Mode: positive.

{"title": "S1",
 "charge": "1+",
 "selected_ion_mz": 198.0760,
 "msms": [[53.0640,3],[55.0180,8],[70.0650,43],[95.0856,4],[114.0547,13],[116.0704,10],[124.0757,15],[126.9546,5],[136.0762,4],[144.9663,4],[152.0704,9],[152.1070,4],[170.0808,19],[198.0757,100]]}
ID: Composition C9H12NO4+; not identified further. Confidence 1.00. tR 2.8 min.
Peak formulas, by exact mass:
- 55.0180: C3H3O+ loss of C6H9NO3
- 70.0650: C4H8N+ loss of C5H4O4
- 95.0856: C7H11+ loss of C2HNO4
- 114.0547: C5H8NO2+ loss of C4H4O2
- 116.0704: C5H10NO2+ loss of C4H2O2
- 124.0757: C7H10NO+ loss of C2H2O3
- 136.0762: C8H10NO+ loss of CH2O3
- 152.0704: C8H10NO2+ loss of CH2O2
- 170.0808: C8H12NO3+ loss of CO
- 198.0757: precursor

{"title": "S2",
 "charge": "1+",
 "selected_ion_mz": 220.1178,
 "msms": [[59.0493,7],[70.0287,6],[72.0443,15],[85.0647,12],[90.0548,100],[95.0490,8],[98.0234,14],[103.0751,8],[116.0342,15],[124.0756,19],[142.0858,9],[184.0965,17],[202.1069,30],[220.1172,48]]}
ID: Putatively pantothenic acid (C9H17NO5, [M+H]+): CC(C)(CO)C(O)C(=O)NCCC(=O)O A positional isomer or stereoisomer could give the same spectrum. tR 2.8 min.
Peak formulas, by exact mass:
- 59.0493: C3H7O+ loss of C6H11NO4
- 70.0287: C3H4NO+ loss of C6H14O4
- 72.0443: C3H6NO+ loss of C6H12O4
- 85.0647: C5H9O+ loss of C4H9NO4
- 90.0548: C3H8NO2+ loss of C6H10O3
- 95.0490: C6H7O+ loss of C3H11NO4
- 98.0234: C4H4NO2+ loss of C5H14O3
- 103.0751: C5H11O2+ from *C(O)C(C)(C)CO
- 116.0342: C4H6NO3+ from *C(=O)NCCC(=O)O
- 124.0756: C7H10NO+ loss of C2H8O4
- 142.0858: C7H12NO2+ loss of C2H6O3
- 184.0965: C9H14NO3+ loss of 2 H2O
- 202.1069: C9H16NO4+ loss of H2O
- 220.1172: precursor

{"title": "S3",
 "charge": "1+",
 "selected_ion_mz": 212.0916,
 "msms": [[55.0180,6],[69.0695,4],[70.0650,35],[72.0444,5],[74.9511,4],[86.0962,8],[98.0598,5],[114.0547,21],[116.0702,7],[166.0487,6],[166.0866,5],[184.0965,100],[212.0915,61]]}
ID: Composition C10H14NO4+; not identified further. Confidence 0.99. tR 2.8 min.
Peak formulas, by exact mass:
- 55.0180: C3H3O+ loss of C7H11NO3
- 69.0695: C5H9+ loss of C5H5NO4
- 70.0650: C4H8N+ loss of C6H6O4
- 72.0444: C3H6NO+ loss of C7H8O3
- 98.0598: C5H8NO+ loss of C5H6O3
- 114.0547: C5H8NO2+ loss of C5H6O2
- 116.0702: C5H10NO2+ loss of C5H4O2
- 166.0487: C8H8NO3+ loss of C2H6O
- 166.0866: C9H12NO2+ loss of CH2O2
- 184.0965: C9H14NO3+ loss of CO
- 212.0915: precursor

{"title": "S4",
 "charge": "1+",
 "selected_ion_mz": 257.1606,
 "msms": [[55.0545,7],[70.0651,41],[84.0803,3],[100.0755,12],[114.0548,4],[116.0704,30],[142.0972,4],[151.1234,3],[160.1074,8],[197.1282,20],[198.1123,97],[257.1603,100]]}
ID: C11H21N4O3+; most likely C11H20N4O3 as [M+H]+. No structure assigned. Class: Carboxylic acids and derivatives. Confidence 1.00. tR 2.8 min.
Chance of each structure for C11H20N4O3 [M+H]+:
- N=C(N)NCCCCC(=O)N1CCCC1C(=O)O (in silico) 0.20
- not listed 0.80
Peak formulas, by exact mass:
- 55.0545: C4H7+
- 70.0651: C4H8N+ loss of C7H13N3O3
- 100.0755: C5H10NO+ loss of C6H11N3O2
- 116.0704: C5H10NO2+ loss of C6H11N3O
- 142.0972: C6H12N3O+ loss of C5H9NO2
- 160.1074: C6H14N3O2+ loss of C5H7NO
- 197.1282: C10H17N2O2+ loss of CH4N2O
- 198.1123: C10H16NO3+ loss of CH5N3
- 257.1603: precursor

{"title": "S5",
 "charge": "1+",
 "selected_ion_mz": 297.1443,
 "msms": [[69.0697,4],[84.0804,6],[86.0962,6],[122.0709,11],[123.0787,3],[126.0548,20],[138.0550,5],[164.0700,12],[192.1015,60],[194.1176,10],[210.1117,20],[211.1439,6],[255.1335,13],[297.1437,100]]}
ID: C14H21N2O5+; most likely C14H20N2O5 as [M+H]+. No structure assigned. Class: Carboxylic acids and derivatives. Confidence 0.97. tR 2.8 min.
Chance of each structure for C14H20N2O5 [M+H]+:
- CC(=O)NC(CCCCn1cc(O)c(=O)cc1C)C(=O)O (in silico) 0.07
- CC(=O)NC(CCCCn1ccc(=O)c(O)c1C)C(=O)O (in silico) 0.05
- CC(=O)NC(CCCCNCC(=O)c1ccco1)C(=O)O (in silico) 0.04
- not listed 0.84
Peak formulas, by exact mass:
- 69.0697: C5H9+
- 84.0804: C5H10N+
- 86.0962: C5H12N+
- 126.0548: C6H8NO2+ loss of C8H13NO3
- 138.0550: C7H8NO2+ loss of C7H13NO3
- 164.0700: C9H10NO2+ loss of C5H11NO3
- 192.1015: C11H14NO2+ loss of C3H7NO3
- 194.1176: C11H16NO2+ loss of C3H5NO3
- 210.1117: C11H16NO3+ loss of C3H5NO2
- 211.1439: C11H19N2O2+ loss of C3H2O3
- 255.1335: C12H19N2O4+ loss of C2H2O
- 297.1437: precursor

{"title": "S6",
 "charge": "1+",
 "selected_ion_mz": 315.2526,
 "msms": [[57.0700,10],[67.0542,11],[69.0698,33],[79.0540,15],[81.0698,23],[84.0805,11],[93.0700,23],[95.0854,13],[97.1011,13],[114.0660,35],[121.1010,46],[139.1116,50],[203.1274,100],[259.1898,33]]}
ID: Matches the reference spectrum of Dibutyl sebacate. Formula C18H34O4, ion [M+H]+, structure CCCCOC(=O)CCCCCCCCC(=O)OCCCC. tR 2.8 min.
Peak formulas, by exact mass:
- 57.0700: C4H9+ from *CCCC
- 67.0542: C5H7+
- 69.0698: C5H9+
- 79.0540: C6H7+
- 81.0698: C6H9+
- 93.0700: C7H9+
- 95.0854: C7H11+
- 97.1011: C7H13+
- 121.1010: C9H13+ loss of C9H22O4
- 139.1116: C9H15O+ loss of C9H20O3
- 203.1274: C10H19O4+ loss of C8H16
- 259.1898: C14H27O4+ from *OC(=O)CCCCCCCCC(=O)OCCCC

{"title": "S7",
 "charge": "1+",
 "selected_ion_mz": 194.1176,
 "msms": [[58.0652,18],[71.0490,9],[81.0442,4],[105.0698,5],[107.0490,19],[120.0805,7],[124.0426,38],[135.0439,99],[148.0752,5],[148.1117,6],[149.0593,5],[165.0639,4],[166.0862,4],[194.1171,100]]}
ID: Composition C11H16NO2+; not identified further. Confidence 0.99. tR 2.8 min.
Chance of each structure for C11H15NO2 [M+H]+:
- 2-phenyl-2-(propylamino)acetic acid, CCCNC(C(=O)O)c1ccccc1 0.11
- 2-[ethyl(methyl)amino]-2-phenylacetic acid, CCN(C)C(C(=O)O)c1ccccc1 0.06
- not listed 0.83
Peak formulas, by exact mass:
- 58.0652: C3H8N+ loss of C8H8O2
- 71.0490: C4H7O+ loss of C7H9NO
- 105.0698: C8H9+ loss of C3H7NO2
- 107.0490: C7H7O+ loss of C4H9NO
- 120.0805: C8H10N+ loss of C3H6O2
- 135.0439: C8H7O2+ loss of C3H9N
- 148.0752: C9H10NO+ loss of C2H6O
- 148.1117: C10H14N+ loss of CH2O2
- 149.0593: C9H9O2+ loss of C2H7N
- 166.0862: C9H12NO2+ loss of C2H4
- 194.1171: precursor

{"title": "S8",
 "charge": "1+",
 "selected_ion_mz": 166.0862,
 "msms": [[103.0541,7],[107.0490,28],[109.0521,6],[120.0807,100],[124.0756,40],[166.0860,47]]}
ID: C9H11NO2, [M+H]+: Phenylalanine or an isomer (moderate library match). NC(Cc1ccccc1)C(=O)O. tR 2.8 min.
Peak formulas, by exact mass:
- 103.0541: C8H7+ loss of CH5NO2
- 107.0490: C7H7O+ loss of C2H5NO
- 120.0807: C8H10N+ loss of CH2O2
- 166.0860: precursor

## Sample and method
Sample origin: Mus musculus
MS platform: Q Exactive
Genotype: wild type
Extract: 70% methanol
Material: feces
Title: BAAT knockout mouse metabolome
Keywords: Mouse, bile acid, BAAT
Repository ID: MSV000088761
